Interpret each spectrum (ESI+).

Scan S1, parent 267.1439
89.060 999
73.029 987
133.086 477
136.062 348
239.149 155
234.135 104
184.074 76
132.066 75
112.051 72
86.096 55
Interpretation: Ion C11H23O7+, likely [M+H]+ of C11H22O7; structure open. Likely class: Carboxylic acids and derivatives. RT = 98 s.
Assigned peaks: m/z 73.029 C3H5O2+; m/z 89.060 C4H9O2+; m/z 133.086 C6H13O3+; m/z 239.149 C10H23O6+ loss of CO
Possible structures for C11H22O7 [M+H]+ (probability): 0.22 O=COCCOCCOCCOCCOCCO (in silico); 0.78 not listed

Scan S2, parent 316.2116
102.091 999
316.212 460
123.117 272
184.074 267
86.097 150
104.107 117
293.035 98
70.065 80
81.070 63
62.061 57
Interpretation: Ion C16H30NO5+, likely [M+H]+ of C16H29NO5; structure open. Likely class: Fatty Acyls. RT = 95 s.
Assigned peaks: m/z 62.061 C2H8NO+; m/z 70.065 C4H8N+; m/z 81.070 C6H9+; m/z 86.097 C5H12N+; m/z 102.091 C5H12NO+; m/z 104.107 C5H14NO+; m/z 123.117 C9H15+; m/z 184.074 C9H12O4+•; m/z 316.212 C16H30NO5+ precursor
Possible structures for C16H29NO5 [M+H]+ (probability): 0.10 COC(=O)CCC(=O)OCCN1C(C)(C)CC(O)CC1(C)C; 0.04 CC1(C)CC(OC(=O)CCCC(=O)O)CC(C)(C)N1CCO (in silico); 0.04 COC(=O)CCC(=O)OC1CC(C)(C)N(CCO)C(C)(C)C1 (in silico); 0.82 not listed

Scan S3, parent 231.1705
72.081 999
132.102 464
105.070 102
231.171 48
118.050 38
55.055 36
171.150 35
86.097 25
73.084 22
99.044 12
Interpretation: Ion C11H23N2O3+, likely [M+H]+ of C11H22N2O3; structure open. Likely class: Carboxylic acids and derivatives. RT = 98 s.
Assigned peaks: m/z 72.081 C4H10N+; m/z 105.070 C8H9+; m/z 132.102 C6H14NO2+ loss of C5H9NO; m/z 231.171 C11H23N2O3+ precursor
Possible structures for C11H22N2O3 [M+H]+ (probability): 0.08 Valylleucine, CC(C)CC(NC(=O)C(N)C(C)C)C(=O)O; 0.05 ValylIsoleucine, CCC(C)C(NC(=O)C(N)C(C)C)C(=O)O; 0.87 not listed

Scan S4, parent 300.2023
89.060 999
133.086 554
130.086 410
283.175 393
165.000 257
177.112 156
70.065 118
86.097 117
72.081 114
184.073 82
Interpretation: Ion formula C12H30NO7+; adduct and structure open. Likely class: Organooxygen compounds. RT = 98 s.
Assigned peaks: m/z 89.060 C4H9O2+; m/z 133.086 C6H13O3+; m/z 283.175 C12H27O7+ loss of NH3

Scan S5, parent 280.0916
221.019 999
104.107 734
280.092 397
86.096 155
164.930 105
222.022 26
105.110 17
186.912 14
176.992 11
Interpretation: C8H20NO6P, seen as [M+Na]+; assigned to Glycero-3-phosphocholine, C[N+](C)(C)CCOP(=O)([O-])OCC(O)CO. RT = 16 s.
Assigned peaks: m/z 86.096 C5H12N+; m/z 104.107 C5H14NO+ choline; m/z 221.019 C5H11NaO6P+ loss of C3H9N; m/z 280.092 C8H20NNaO6P+ precursor
Possible structures for C8H20NO6P [M+Na]+ (probability): 0.98 Glycero-3-phosphocholine, C[N+](C)(C)CCOP(=O)([O-])OCC(O)CO; 0.02 not listed

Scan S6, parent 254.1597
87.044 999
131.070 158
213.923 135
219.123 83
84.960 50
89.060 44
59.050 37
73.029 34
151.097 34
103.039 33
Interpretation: Ion formula C10H24NO6+; adduct and structure open. RT = 8 s.
Assigned peaks: m/z 87.044 C4H7O2+; m/z 89.060 C4H9O2+; m/z 131.070 C6H11O3+; m/z 219.123 C10H19O5+ loss of H2O + NH3

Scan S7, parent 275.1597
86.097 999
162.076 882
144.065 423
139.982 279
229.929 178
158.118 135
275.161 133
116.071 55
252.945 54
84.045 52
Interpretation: Ion C12H23N2O5+, likely [M+H]+ of C12H22N2O5; structure open. Likely class: Carboxylic acids and derivatives. RT = 75 s.
Assigned peaks: m/z 84.045 C4H6NO+; m/z 86.097 C5H12N+; m/z 116.071 C5H10NO2+; m/z 144.065 C6H10NO3+; m/z 158.118 C8H16NO2+; m/z 162.076 C6H12NO4+; m/z 275.161 C12H23N2O5+ precursor
Possible structures for C12H22N2O5 [M+H]+ (probability): 0.11 COC(=O)C(CCC(=O)O)NC(=O)C(N)CC(C)C (in silico); 0.89 not listed

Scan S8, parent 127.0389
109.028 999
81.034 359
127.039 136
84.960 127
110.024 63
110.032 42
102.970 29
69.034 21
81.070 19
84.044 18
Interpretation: Ion formula C6H7O3+; adduct and structure open. RT = 24 s.
Assigned peaks: m/z 81.034 C5H5O+ loss of CH2O2; m/z 109.028 C6H5O2+ loss of H2O; m/z 127.039 C6H7O3+ precursor

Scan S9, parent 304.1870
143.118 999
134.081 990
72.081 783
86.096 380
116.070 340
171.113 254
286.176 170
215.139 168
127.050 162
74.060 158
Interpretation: Ion C13H26N3O5+, likely [M+H]+ of C13H25N3O5; structure open. RT = 38 s.
Assigned peaks: m/z 72.081 C4H10N+; m/z 74.060 C3H8NO+; m/z 86.096 C5H12N+; m/z 116.070 C5H10NO2+; m/z 127.050 C5H7N2O2+; m/z 134.081 C5H12NO3+; m/z 143.118 C7H15N2O+; m/z 171.113 C8H15N2O2+; m/z 215.139 C10H19N2O3+ loss of C3H7NO2; m/z 286.176 C13H24N3O4+ loss of H2O

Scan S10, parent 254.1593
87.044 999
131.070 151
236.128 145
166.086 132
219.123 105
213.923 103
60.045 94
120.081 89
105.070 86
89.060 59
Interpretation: Ion C10H24NO6+, likely [M+NH4]+ of C10H20O6; structure open. RT = 53 s.
Assigned peaks: m/z 87.044 C4H7O2+; m/z 89.060 C4H9O2+; m/z 105.070 C8H9+; m/z 131.070 C6H11O3+; m/z 166.086 C9H12NO2+ loss of CH12O4; m/z 219.123 C10H19O5+ loss of H2O + NH3
Possible structures for C10H20O6 [M+NH4]+ (probability): 0.15 O=CCOCCOCCOCCOCCO; 0.03 2-[2-[2-(2-hydroxyethoxy)ethoxy]ethoxy]ethyl acetate, CC(=O)OCCOCCOCCOCCO (in silico); 0.82 not listed

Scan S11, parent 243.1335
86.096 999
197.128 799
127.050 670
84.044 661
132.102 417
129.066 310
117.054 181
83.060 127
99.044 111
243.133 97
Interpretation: Ion formula C11H19N2O4+; adduct and structure open. Likely class: Carboxylic acids and derivatives. RT = 32 s.
Assigned peaks: m/z 83.060 C4H7N2+; m/z 84.044 C4H6NO+; m/z 86.096 C5H12N+; m/z 99.044 C5H7O2+; m/z 117.054 C5H9O3+; m/z 127.050 C5H7N2O2+; m/z 129.066 C5H9N2O2+; m/z 132.102 C6H14NO2+; m/z 197.128 C10H17N2O2+ loss of CH2O2; m/z 243.133 C11H19N2O4+ precursor

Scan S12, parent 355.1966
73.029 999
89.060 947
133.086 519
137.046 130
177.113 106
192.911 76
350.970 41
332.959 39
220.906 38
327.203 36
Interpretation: Ion C15H31O9+, likely [M+H]+ of C15H30O9; structure open. Likely class: Carboxylic acids and derivatives. RT = 76 s.
Assigned peaks: m/z 73.029 C3H5O2+; m/z 89.060 C4H9O2+; m/z 133.086 C6H13O3+
Possible structures for C15H30O9 [M+H]+ (probability): 0.22 O=COCCOCCOCCOCCOCCOCCOCCO (in silico); 0.78 not listed

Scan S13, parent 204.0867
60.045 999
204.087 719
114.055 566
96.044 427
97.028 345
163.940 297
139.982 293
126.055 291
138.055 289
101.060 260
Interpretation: Ion formula C8H14NO5+; adduct and structure open. RT = 86 s.
Assigned peaks: m/z 60.045 C2H6NO+; m/z 96.044 C5H6NO+; m/z 97.028 C5H5O2+; m/z 101.060 C5H9O2+; m/z 114.055 C5H8NO2+ loss of C3H6O3; m/z 126.055 C6H8NO2+ loss of C2H6O3; m/z 138.055 C7H8NO2+ loss of CH6O3; m/z 204.087 C8H14NO5+ precursor

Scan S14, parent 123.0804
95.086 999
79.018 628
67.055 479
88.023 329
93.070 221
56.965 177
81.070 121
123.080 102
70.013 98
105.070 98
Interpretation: Ion C8H11O+, likely [M+H]+ of C8H10O; structure open. RT = 87 s.
Assigned peaks: m/z 67.055 C5H7+ loss of C3H4O; m/z 79.018 C5H3O+ loss of C3H8; m/z 81.070 C6H9+ loss of C2H2O; m/z 93.070 C7H9+ loss of CH2O; m/z 95.086 C7H11+ loss of CO; m/z 105.070 C8H9+ loss of H2O; m/z 123.080 C8H11O+ precursor

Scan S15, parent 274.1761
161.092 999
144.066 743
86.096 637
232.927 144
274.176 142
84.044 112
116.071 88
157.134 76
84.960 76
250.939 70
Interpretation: Ion C12H24N3O4+, likely [M+H]+ of C12H23N3O4; structure open. Likely class: Carboxylic acids and derivatives. RT = 52 s.
Assigned peaks: m/z 84.044 C4H6NO+; m/z 86.096 C5H12N+; m/z 116.071 C5H10NO2+; m/z 144.066 C6H10NO3+; m/z 157.134 C8H17N2O+; m/z 161.092 C6H13N2O3+; m/z 274.176 C12H24N3O4+ precursor
Possible structures for C12H23N3O4 [M+H]+ (probability): 0.13 COC(=O)C(CCC(N)=O)NC(=O)C(N)CC(C)C (in silico); 0.05 CCC(C)C(N)C(=O)NC(CCC(N)=O)C(=O)OC (in silico); 0.82 not listed

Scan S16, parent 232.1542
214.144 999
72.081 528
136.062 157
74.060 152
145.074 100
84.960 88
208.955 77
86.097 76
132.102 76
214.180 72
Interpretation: Ion formula C11H22NO4+; adduct and structure open. RT = 60 s.
Assigned peaks: m/z 72.081 C4H10N+; m/z 74.060 C3H8NO+; m/z 86.097 C5H12N+; m/z 132.102 C6H14NO2+; m/z 214.144 C11H20NO3+ loss of H2O

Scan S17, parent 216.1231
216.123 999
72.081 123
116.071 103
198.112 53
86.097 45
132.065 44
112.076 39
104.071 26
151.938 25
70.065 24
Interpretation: Ion C10H18NO4+, likely [M+H]+ of C10H17NO4; structure open. Likely class: Carboxylic acids and derivatives. RT = 31 s.
Assigned peaks: m/z 70.065 C4H8N+; m/z 72.081 C4H10N+; m/z 86.097 C5H12N+; m/z 104.071 C4H10NO2+; m/z 112.076 C6H10NO+; m/z 116.071 C5H10NO2+; m/z 132.065 C5H10NO3+ loss of C5H8O; m/z 198.112 C10H16NO3+ loss of H2O; m/z 216.123 C10H18NO4+ precursor

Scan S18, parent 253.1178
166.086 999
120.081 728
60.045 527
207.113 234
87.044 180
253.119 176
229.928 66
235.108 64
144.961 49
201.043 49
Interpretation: C12H16N2O4, [M+H]+: Ser-phe or an isomer (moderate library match). NC(CO)C(=O)NC(Cc1ccccc1)C(=O)O. RT = 43 s.
Assigned peaks: m/z 60.045 C2H6NO+; m/z 120.081 C8H10N+; m/z 166.086 C9H12NO2+ loss of C3H5NO2; m/z 207.113 C11H15N2O2+ loss of CH2O2; m/z 235.108 C12H15N2O3+ loss of H2O; m/z 253.119 C12H17N2O4+ precursor

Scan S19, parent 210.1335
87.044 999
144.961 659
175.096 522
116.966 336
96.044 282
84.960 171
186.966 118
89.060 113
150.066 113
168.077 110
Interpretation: Ion formula C8H20NO5+; adduct and structure open. RT = 79 s.
Assigned peaks: m/z 87.044 C4H7O2+; m/z 89.060 C4H9O2+; m/z 175.096 C8H15O4+ loss of H2O + NH3

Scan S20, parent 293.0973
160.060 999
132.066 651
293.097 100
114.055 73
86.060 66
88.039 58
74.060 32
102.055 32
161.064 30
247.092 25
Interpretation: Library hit: EDTA; C10H16N2O8; [M+H]+; O=C(O)CN(CCN(CC(=O)O)CC(=O)O)CC(=O)O. RT = 19 s.
Assigned peaks: m/z 74.060 C3H8NO+; m/z 86.060 C4H8NO+; m/z 88.039 C3H6NO2+; m/z 102.055 C4H8NO2+; m/z 114.055 C5H8NO2+; m/z 132.066 C5H10NO3+; m/z 160.060 C6H10NO4+; m/z 247.092 C9H15N2O6+ loss of CH2O2; m/z 293.097 C10H17N2O8+ precursor

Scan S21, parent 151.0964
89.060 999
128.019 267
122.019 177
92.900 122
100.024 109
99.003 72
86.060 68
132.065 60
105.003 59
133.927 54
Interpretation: Ion C6H15O4+, likely [M+H]+ of C6H14O4; structure open. Likely class: Organooxygen compounds. RT = 34 s.
Assigned peaks: m/z 89.060 C4H9O2+ loss of C2H6O2
Possible structures for C6H14O4 [M+H]+ (probability): 0.56 Triethylene glycol, OCCOCCOCCO; 0.44 not listed

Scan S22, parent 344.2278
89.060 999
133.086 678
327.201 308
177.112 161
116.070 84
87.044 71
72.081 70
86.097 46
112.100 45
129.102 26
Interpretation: C14H30O8, seen as [M+NH4]+; assigned to heptaethylene glycol, OCCOCCOCCOCCOCCOCCOCCO. Likely class: Organooxygen compounds. RT = 46 s.
Assigned peaks: m/z 87.044 C4H7O2+; m/z 89.060 C4H9O2+; m/z 133.086 C6H13O3+; m/z 177.112 C8H17O4+; m/z 327.201 C14H31O8+ loss of NH3
Possible structures for C14H30O8 [M+NH4]+ (probability): 0.95 heptaethylene glycol, OCCOCCOCCOCCOCCOCCOCCO; 0.05 not listed

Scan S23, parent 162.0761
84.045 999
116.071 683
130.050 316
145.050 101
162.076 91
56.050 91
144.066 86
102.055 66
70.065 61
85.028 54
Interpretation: Level 2: Glutamic acid gamma methyl ester | C6H11NO4 | [M+H]+ | COC(=O)CCC(N)C(=O)O. RT = 19 s.
Assigned peaks: m/z 56.050 C3H6N+; m/z 84.045 C4H6NO+ loss of C2H6O3; m/z 85.028 C4H5O2+ loss of C2H7NO2; m/z 102.055 C4H8NO2+ loss of C2H4O2; m/z 116.071 C5H10NO2+ loss of CH2O2; m/z 130.050 C5H8NO3+ loss of CH4O; m/z 144.066 C6H10NO3+ loss of H2O; m/z 145.050 C6H9O4+ loss of NH3; m/z 162.076 C6H12NO4+ precursor

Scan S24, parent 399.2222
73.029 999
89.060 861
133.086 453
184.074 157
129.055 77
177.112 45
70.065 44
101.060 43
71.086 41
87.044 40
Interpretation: Ion C17H35O10+, likely [M+H]+ of C17H34O10; structure open. RT = 55 s.
Assigned peaks: m/z 71.086 C5H11+; m/z 73.029 C3H5O2+; m/z 87.044 C4H7O2+; m/z 89.060 C4H9O2+; m/z 101.060 C5H9O2+; m/z 129.055 C6H9O3+; m/z 133.086 C6H13O3+; m/z 177.112 C8H17O4+; m/z 184.074 C9H12O4+•
Possible structures for C17H34O10 [M+H]+ (probability): 0.17 O=COCCOCCOCCOCCOCCOCCOCCOCCO (in silico); 0.15 O=C(O)CCOCCOCCOCCOCCOCCOCCOCCO; 0.68 not listed

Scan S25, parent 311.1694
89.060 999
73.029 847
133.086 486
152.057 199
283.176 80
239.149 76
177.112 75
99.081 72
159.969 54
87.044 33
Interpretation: Ion C13H27O8+, likely [M+H]+ of C13H26O8; structure open. Likely class: Carboxylic acids and derivatives. RT = 78 s.
Assigned peaks: m/z 73.029 C3H5O2+; m/z 89.060 C4H9O2+; m/z 99.081 C6H11O+; m/z 133.086 C6H13O3+; m/z 177.112 C8H17O4+; m/z 239.149 C10H23O6+ loss of C3H4O2; m/z 283.176 C12H27O7+ loss of CO
Possible structures for C13H26O8 [M+H]+ (probability): 0.57 O=COCCOCCOCCOCCOCCOCCO; 0.03 O=C(O)CCOCCOCCOCCOCCOCCO; 0.40 not listed

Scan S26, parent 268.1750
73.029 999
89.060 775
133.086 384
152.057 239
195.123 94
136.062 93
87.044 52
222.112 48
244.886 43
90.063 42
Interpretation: Ion C11H26NO6+, likely [M+NH4]+ of C11H22O6; structure open. RT = 41 s.
Assigned peaks: m/z 73.029 C3H5O2+; m/z 87.044 C4H7O2+; m/z 89.060 C4H9O2+; m/z 133.086 C6H13O3+; m/z 195.123 C8H19O5+ loss of C3H7NO
Possible structures for C11H22O6 [M+NH4]+ (probability): 0.10 CCOCCOCCOCCOCCOC=O (in silico); 0.09 3-[2-[2-[2-(2-hydroxyethoxy)ethoxy]ethoxy]ethoxy]propanal, O=CCCOCCOCCOCCOCCO; 0.04 2-[2-[2-[2-(oxiran-2-ylmethoxy)ethoxy]ethoxy]ethoxy]ethanol, OCCOCCOCCOCCOCC1CO1; 0.77 not listed

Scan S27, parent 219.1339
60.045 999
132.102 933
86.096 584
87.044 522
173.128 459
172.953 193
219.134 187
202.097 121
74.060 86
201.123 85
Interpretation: C9H18N2O4, [M+H]+: Serylleucine or an isomer (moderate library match). C(C)(C)CC(NC(=O)C(N)CO)C(=O)O The isomer Ser-Ile (CCC(C)C(NC(=O)C(N)CO)C(=O)O) fits about as well. Belongs to Organic acids and derivatives / Carboxylic acids and derivatives. RT = 37 s.
Assigned peaks: m/z 60.045 C2H6NO+; m/z 74.060 C3H8NO+; m/z 86.096 C5H12N+; m/z 132.102 C6H14NO2+ loss of C3H5NO2; m/z 173.128 C8H17N2O2+ loss of CH2O2; m/z 201.123 C9H17N2O3+ loss of H2O; m/z 219.134 C9H19N2O4+ precursor

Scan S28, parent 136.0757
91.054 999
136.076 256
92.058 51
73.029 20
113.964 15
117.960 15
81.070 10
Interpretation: Ion formula C8H10NO+; adduct and structure open. RT = 89 s.
Assigned peaks: m/z 91.054 C7H7+ loss of CH3NO; m/z 136.076 C8H10NO+ precursor

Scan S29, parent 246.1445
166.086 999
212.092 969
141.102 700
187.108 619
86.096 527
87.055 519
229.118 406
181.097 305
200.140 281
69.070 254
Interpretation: Ion C10H20N3O4+, likely [M+H]+ of C10H19N3O4; structure open. Likely class: Carboxylic acids and derivatives. RT = 31 s.
Assigned peaks: m/z 69.070 C5H9+; m/z 86.096 C5H12N+; m/z 87.055 C3H7N2O+; m/z 141.102 C7H13N2O+; m/z 166.086 C9H12NO2+ loss of CH8N2O2; m/z 181.097 C9H13N2O2+ loss of CH7NO2; m/z 187.108 C8H15N2O3+ loss of C2H5NO; m/z 200.140 C9H18N3O2+ loss of CH2O2; m/z 229.118 C10H17N2O4+ loss of NH3
Possible structures for C10H19N3O4 [M+H]+ (probability): 0.18 Asparaginyl-Isoleucine, CCC(C)C(NC(=O)C(N)CC(N)=O)C(=O)O; 0.04 Asn-Leu, CC(C)CC(NC(=O)C(N)CC(N)=O)C(=O)O; 0.78 not listed

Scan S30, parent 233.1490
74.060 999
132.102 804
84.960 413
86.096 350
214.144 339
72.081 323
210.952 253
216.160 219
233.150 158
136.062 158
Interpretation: Ion C10H21N2O4+, likely [M+H]+ of C10H20N2O4; structure open. Likely class: Carboxylic acids and derivatives. RT = 56 s.
Assigned peaks: m/z 72.081 C4H10N+; m/z 74.060 C3H8NO+; m/z 86.096 C5H12N+; m/z 132.102 C6H14NO2+; m/z 233.150 C10H21N2O4+ precursor
Possible structures for C10H20N2O4 [M+H]+ (probability): 0.17 Threonylleucine, CC(C)CC(NC(=O)C(N)C(C)O)C(=O)O; 0.08 Thr-Ile, CCC(C)C(NC(=O)C(N)C(C)O)C(=O)O; 0.75 not listed

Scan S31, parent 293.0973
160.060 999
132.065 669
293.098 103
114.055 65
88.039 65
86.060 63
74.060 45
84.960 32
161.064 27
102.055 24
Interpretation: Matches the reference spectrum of EDTA. Formula C10H16N2O8, ion [M+H]+, structure C(CN(CC(=O)O)CC(=O)O)N(CC(=O)O)CC(=O)O. RT = 51 s.
Assigned peaks: m/z 74.060 C3H8NO+; m/z 86.060 C4H8NO+; m/z 88.039 C3H6NO2+; m/z 102.055 C4H8NO2+; m/z 114.055 C5H8NO2+; m/z 132.065 C5H10NO3+; m/z 160.060 C6H10NO4+; m/z 293.098 C10H17N2O8+ precursor

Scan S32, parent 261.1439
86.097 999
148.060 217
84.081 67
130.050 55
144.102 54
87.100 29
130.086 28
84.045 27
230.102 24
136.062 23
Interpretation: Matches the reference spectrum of Leu-Glu. Formula C11H20N2O5, ion [M+H]+, structure C(C(C)C)C(N)C(=O)NC(CCC(=O)O)C(=O)O. No standard was run, so an isomer is possible. (Organic acids and derivatives > Carboxylic acids and derivatives). RT = 24 s.
Assigned peaks: m/z 84.045 C4H6NO+; m/z 84.081 C5H10N+; m/z 86.097 C5H12N+; m/z 130.050 C5H8NO3+; m/z 130.086 C6H12NO2+; m/z 148.060 C5H10NO4+

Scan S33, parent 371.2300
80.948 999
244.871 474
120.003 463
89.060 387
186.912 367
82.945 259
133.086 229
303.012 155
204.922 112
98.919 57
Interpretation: Not annotated. RT = 14 s

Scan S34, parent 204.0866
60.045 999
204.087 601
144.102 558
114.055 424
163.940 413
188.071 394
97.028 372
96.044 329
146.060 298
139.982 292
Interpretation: Ion formula C8H14NO5+; adduct and structure open. RT = 54 s.
Assigned peaks: m/z 60.045 C2H6NO+; m/z 96.044 C5H6NO+; m/z 97.028 C5H5O2+; m/z 114.055 C5H8NO2+ loss of C3H6O3; m/z 204.087 C8H14NO5+ precursor
Possible structures (probability): 0.07 CC(=O)NC1C(O)C(O)OC(CO)C1O as [M+H-H2O]+; 0.06 CC(=O)NC1C(O)C2COC(O2)C1O as [M+H]+; 0.87 not listed

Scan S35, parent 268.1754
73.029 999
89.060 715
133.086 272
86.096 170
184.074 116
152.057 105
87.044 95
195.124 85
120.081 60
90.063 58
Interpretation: Ion C11H26NO6+, likely [M+NH4]+ of C11H22O6; structure open. RT = 96 s.
Assigned peaks: m/z 73.029 C3H5O2+; m/z 87.044 C4H7O2+; m/z 89.060 C4H9O2+; m/z 133.086 C6H13O3+
Possible structures for C11H22O6 [M+NH4]+ (probability): 0.10 CCOCCOCCOCCOCCOC=O (in silico); 0.09 3-[2-[2-[2-(2-hydroxyethoxy)ethoxy]ethoxy]ethoxy]propanal, O=CCCOCCOCCOCCOCCO; 0.04 2-[2-[2-[2-(oxiran-2-ylmethoxy)ethoxy]ethoxy]ethoxy]ethanol, OCCOCCOCCOCCOCC1CO1; 0.77 not listed

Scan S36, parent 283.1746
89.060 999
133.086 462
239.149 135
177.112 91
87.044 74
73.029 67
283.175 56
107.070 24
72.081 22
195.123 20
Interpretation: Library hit: Hexaethylene glycol; C12H26O7; [M+H]+; OCCOCCOCCOCCOCCOCCO. RT = 81 s.
Assigned peaks: m/z 87.044 C4H7O2+; m/z 89.060 C4H9O2+; m/z 133.086 C6H13O3+; m/z 177.112 C8H17O4+; m/z 195.123 C8H19O5+ loss of C4H8O2; m/z 239.149 C10H23O6+ loss of C2H4O; m/z 283.175 C12H27O7+ precursor

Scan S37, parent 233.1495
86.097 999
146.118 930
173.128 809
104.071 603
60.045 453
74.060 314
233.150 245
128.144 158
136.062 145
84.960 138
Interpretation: Ion C10H21N2O4+, likely [M+H]+ of C10H20N2O4; structure open. Likely class: Carboxylic acids and derivatives. RT = 90 s.
Assigned peaks: m/z 60.045 C2H6NO+; m/z 74.060 C3H8NO+; m/z 86.097 C5H12N+; m/z 104.071 C4H10NO2+; m/z 128.144 C8H18N+; m/z 136.062 C7H8N2O+•; m/z 146.118 C7H16NO2+ loss of C3H5NO2; m/z 173.128 C8H17N2O2+ loss of C2H4O2; m/z 233.150 C10H21N2O4+ precursor
Possible structures for C10H20N2O4 [M+H]+ (probability): 0.10 COC(=O)C(CC(C)C)NC(=O)C(N)CO (in silico); 0.04 CCC(C)C(NC(=O)C(N)CO)C(=O)OC (in silico); 0.86 not listed

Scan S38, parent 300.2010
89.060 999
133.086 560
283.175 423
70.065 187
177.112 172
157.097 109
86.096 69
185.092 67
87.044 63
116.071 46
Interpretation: C12H26O7, seen as [M+NH4]+; assigned to Hexaethylene glycol, OCCOCCOCCOCCOCCOCCO. Likely class: Organooxygen compounds. RT = 32 s.
Assigned peaks: m/z 87.044 C4H7O2+; m/z 89.060 C4H9O2+; m/z 133.086 C6H13O3+; m/z 283.175 C12H27O7+ loss of NH3
Possible structures for C12H26O7 [M+NH4]+ (probability): 0.95 Hexaethylene glycol, OCCOCCOCCOCCOCCOCCO; 0.05 not listed

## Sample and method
Source given for the study: environmental samples
Mass spectrometer: Q Exactive
Study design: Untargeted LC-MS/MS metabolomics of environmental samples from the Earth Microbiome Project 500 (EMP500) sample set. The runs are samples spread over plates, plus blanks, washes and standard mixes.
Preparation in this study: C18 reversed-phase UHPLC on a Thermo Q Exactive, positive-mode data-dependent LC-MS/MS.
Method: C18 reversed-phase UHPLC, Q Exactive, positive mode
Data set: EMP 500 Metabolomics
